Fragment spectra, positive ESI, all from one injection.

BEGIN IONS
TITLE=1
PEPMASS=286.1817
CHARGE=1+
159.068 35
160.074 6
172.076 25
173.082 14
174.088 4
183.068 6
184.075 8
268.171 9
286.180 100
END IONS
Fragment formulas: 268.171 C18H22NO+, 184.075 C12H10NO+, 172.076 C11H10NO+. Likely formula C18H23NO2 ([M+H]+, ion C18H24NO2+). RT 8.2 min.
Chance of each structure for C18H23NO2 [M+H]+: CCCCCCC(=O)CCc1cc(=O)c2ccccc2[nH]1 (in silico): 0.15; 3-methyl-2-octanoyl-1H-quinolin-4-one, CCCCCCCC(=O)c1[nH]c2ccccc2c(=O)c1C: 0.06; CC(=O)CCCCCCCc1cc(=O)c2ccccc2[nH]1: 0.03; none of these: 0.76

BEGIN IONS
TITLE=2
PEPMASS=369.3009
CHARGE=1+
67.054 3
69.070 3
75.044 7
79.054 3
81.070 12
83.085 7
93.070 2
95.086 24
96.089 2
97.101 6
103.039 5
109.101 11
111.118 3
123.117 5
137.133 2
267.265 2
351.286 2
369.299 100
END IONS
Assigned ions: 109.101 C8H13+, 97.101 C7H13+, 95.086 C7H11+, 83.085 C6H11+, 81.070 C6H9+, 75.044 C3H7O2+. Composition C22H41O4+; not identified further. RT 14.0 min.

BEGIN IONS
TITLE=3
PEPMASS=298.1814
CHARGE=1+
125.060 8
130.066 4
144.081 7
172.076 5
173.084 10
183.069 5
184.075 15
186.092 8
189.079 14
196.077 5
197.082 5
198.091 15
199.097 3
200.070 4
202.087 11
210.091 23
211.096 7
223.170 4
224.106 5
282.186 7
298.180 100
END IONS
Peaks explained: 210.091 C14H12NO+, 198.091 C13H12NO+, 184.075 C12H10NO+. Precursor ion composition C19H24NO2+; no structure assigned. RT 10.0 min.

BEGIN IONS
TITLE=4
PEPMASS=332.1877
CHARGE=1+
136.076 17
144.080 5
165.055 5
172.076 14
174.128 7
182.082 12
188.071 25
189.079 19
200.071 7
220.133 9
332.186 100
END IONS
Composition C19H26NO4+; not identified further. RT 9.0 min.

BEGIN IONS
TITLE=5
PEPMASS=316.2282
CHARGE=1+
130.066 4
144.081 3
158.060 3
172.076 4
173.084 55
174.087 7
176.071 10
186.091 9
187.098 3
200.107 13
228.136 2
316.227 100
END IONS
Likely formula C20H29NO2 ([M+H]+, ion C20H30NO2+). RT 12.3 min.
Chance of each structure for C20H29NO2 [M+H]+: 2-decyl-1-hydroxy-3-methylquinolin-4-one, CCCCCCCCCCc1c(C)c(=O)c2ccccc2n1O: 0.25; 3-decyl-1-hydroxy-2-methylquinolin-4-one, CCCCCCCCCCc1c(C)n(O)c2ccccc2c1=O: 0.07; 1-methoxy-3-methyl-2-nonylquinolin-4-one, CCCCCCCCCc1c(C)c(=O)c2ccccc2n1OC: 0.06; none of these: 0.62

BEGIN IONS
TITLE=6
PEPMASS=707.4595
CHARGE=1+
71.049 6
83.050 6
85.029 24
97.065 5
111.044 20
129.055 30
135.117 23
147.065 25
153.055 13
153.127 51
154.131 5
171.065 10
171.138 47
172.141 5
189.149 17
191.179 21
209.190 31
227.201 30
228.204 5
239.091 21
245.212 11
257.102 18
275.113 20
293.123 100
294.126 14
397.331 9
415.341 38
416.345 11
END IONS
Likely formula C36H66O13 ([M+H]+, ion C36H67O13+). Class: Fatty Acyls. RT 14.5 min.
Chance of each structure for C36H66O13 [M+H]+: CCCCCCCCCCCC(CC(=O)OC(CCCCCCC)CC(=O)O)OC1OC(C)C(O)C(O)C1OC1OC(C)C(O)C(O)C1O (in silico): 0.09; CCCCCCCCCCCC(CC(=O)O)OC(=O)CC(CCCCCCC)OC1OC(C)C(O)C(O)C1OC1OC(C)C(O)C(O)C1O (in silico): 0.05; none of these: 0.86

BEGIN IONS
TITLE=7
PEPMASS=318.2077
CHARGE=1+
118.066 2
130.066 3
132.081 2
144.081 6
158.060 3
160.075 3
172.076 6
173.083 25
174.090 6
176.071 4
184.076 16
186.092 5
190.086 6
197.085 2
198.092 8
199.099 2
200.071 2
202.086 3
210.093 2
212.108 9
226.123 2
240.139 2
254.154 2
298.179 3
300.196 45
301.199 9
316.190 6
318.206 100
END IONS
Fragment formulas: 300.196 C19H26NO2+, 190.086 C11H12NO2+, 186.092 C12H12NO+, 176.071 C10H10NO2+, 172.076 C11H10NO+, 144.081 C10H10N+. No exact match. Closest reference: a known compound, CCCCCCCCCc1c(C)c(O)c2ccccc2[n+]1[O-] ([M+H]+ 302.2115), shifted by +15.9949 (+O). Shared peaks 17, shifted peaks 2. That gives C19H27NO3 ([M+H]+). The link is tentative. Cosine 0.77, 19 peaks. RT 9.8 min.

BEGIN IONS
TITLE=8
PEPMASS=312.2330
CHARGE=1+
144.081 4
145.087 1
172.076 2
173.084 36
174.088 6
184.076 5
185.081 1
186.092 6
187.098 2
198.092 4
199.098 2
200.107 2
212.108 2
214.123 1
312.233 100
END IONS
Assigned ions: 186.092 C12H12NO+, 184.076 C12H10NO+. Level 2: C21H29NO | [M+H]+ | CCCCCCCCC=CCc1[nH]c2ccccc2c(=O)c1C Branching and double-bond position are not determined by this spectrum. RT 12.6 min.

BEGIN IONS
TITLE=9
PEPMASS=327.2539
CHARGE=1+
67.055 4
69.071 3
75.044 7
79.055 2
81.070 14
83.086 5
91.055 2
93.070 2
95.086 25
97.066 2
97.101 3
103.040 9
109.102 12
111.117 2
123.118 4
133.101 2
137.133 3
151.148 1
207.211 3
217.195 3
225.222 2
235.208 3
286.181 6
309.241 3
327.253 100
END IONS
Fragments: 109.102 C8H13+, 103.040 C4H7O3+, 95.086 C7H11+, 83.086 C6H11+, 81.070 C6H9+, 75.044 C3H7O2+. Composition C19H35O4+; not identified further. RT 11.8 min.

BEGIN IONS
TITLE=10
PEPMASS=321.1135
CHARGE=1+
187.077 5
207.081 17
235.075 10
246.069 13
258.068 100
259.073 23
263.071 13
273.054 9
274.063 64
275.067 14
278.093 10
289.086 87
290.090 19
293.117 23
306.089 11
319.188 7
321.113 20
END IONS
Composition C20H17O4+; not identified further. RT 10.8 min.

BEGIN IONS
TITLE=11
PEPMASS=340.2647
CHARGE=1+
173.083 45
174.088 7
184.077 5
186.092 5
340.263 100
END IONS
Fragments: 186.092 C12H12NO+, 184.077 C12H10NO+. Likely formula C23H33NO ([M+H]+, ion C23H34NO+). RT 14.3 min.
Chance of each structure for C23H33NO [M+H]+: 1-methyl-2-[(Z)-tridec-3-enyl]quinolin-4-one, CCCCCCCCCC=CCCc1cc(=O)c2ccccc2n1C: 0.30; CCCCCCCCCCC=CCc1[nH]c2ccccc2c(=O)c1C (in silico): 0.06; 1-methyl-8-[(E)-tridec-2-enyl]quinolin-4-one, CCCCCCCCCCC=CCc1cccc2c(=O)ccn(C)c12: 0.05; none of these: 0.59

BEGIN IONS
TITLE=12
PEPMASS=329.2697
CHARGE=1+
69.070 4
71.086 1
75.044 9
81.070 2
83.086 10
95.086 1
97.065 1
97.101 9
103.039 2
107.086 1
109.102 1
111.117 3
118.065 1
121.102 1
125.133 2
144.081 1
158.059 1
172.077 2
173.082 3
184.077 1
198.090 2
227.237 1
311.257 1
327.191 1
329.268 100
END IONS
Composition C19H37O4+; not identified further. RT 12.8 min.

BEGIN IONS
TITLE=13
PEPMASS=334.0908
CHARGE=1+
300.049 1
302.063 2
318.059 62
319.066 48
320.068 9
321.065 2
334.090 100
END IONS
Likely formula C20H15NO2S ([M+H]+, ion C20H16NO2S+). RT 11.1 min.

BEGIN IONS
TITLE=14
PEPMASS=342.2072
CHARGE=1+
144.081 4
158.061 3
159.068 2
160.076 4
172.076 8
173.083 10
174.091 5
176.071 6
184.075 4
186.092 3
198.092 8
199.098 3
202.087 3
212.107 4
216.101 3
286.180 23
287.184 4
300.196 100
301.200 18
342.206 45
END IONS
Fragment formulas: 300.196 C19H26NO2+, 286.180 C18H24NO2+, 198.092 C13H12NO+, 176.071 C10H10NO2+, 174.091 C11H12NO+, 172.076 C11H10NO+. Composition C21H28NO3+; not identified further. RT 12.5 min.

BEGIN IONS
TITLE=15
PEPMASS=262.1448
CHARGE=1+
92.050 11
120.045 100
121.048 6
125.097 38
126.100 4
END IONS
Composition C15H20NO3+; not identified further. RT 10.7 min.

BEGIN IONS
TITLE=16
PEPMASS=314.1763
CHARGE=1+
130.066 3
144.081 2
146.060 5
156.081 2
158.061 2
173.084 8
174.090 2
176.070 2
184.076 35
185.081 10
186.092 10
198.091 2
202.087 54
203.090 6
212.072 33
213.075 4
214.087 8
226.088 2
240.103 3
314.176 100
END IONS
The ion is best explained as C19H24NO3+. RT 9.7 min.

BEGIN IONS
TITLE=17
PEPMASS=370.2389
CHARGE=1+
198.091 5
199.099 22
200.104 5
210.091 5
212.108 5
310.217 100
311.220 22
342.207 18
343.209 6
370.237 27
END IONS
Fragments: 342.207 C21H28NO3+, 310.217 C21H28NO+, 212.108 C14H14NO+, 210.091 C14H12NO+, 198.091 C13H12NO+. Composition C23H32NO3+; not identified further. RT 12.6 min.
Chance of each structure for C23H31NO3 [M+H]+: Norgestimate, C#CC1(OC(C)=O)CCC2C3CCC4=CC(=NO)CCC4C3CCC21CC: 0.13; none of these: 0.87

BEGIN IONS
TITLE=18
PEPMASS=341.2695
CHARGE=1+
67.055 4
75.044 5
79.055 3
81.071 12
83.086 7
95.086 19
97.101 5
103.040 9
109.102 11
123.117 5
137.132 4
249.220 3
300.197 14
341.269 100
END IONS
Assigned ions: 95.086 C7H11+, 81.071 C6H9+. Composition C20H37O4+; not identified further. RT 12.6 min.
Chance of each structure for C20H38O5 [M+H-H2O]+: (2-formyloxy-3-hydroxypropyl) hexadecanoate, CCCCCCCCCCCCCCCC(=O)OCC(CO)OC=O: 0.07; (3-formyloxy-2-hydroxypropyl) hexadecanoate, CCCCCCCCCCCCCCCC(=O)OCC(O)COC=O: 0.03; none of these: 0.90

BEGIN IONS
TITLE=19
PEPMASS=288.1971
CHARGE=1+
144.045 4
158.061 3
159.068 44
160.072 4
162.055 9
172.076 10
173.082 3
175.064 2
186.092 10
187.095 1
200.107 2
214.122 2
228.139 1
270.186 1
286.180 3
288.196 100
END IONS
Composition C18H26NO2+; not identified further. RT 10.6 min.

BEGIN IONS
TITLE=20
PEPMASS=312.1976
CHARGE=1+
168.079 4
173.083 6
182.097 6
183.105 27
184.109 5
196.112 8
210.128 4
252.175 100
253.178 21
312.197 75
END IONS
Main product ions: 252.175 C18H22N+, 196.112 C14H14N+, 182.097 C13H12N+. Composition C20H26NO2+; not identified further. RT 13.7 min.

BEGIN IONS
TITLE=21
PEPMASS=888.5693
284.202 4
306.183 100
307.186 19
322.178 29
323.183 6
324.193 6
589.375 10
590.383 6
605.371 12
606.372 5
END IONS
Not annotated. RT 11.1 min.

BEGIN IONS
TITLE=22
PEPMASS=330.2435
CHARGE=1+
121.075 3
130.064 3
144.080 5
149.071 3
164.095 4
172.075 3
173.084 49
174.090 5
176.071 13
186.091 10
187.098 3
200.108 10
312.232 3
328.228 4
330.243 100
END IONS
Peaks explained: 200.108 C13H14NO+, 186.091 C12H12NO+, 176.071 C10H10NO2+. Level 3: related to the [M+H]+ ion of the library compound, CCCCCCCCCc1c(C)c(O)c2ccccc2[n+]1[O-], with +C2H4 (+28.0313 Da). (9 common, 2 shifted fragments) Formula C21H31NO2, [M+H]+. The formula is firmer than the structure. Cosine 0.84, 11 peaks. RT 13.1 min.

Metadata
Organism: Burkholderia
Instrument: impact
Strain: Burkholderia multivorans CF-1
Extract: ethyl acetate
Time: 48 h
Medium: LB
Study: Burkholderia trimethoprim LB
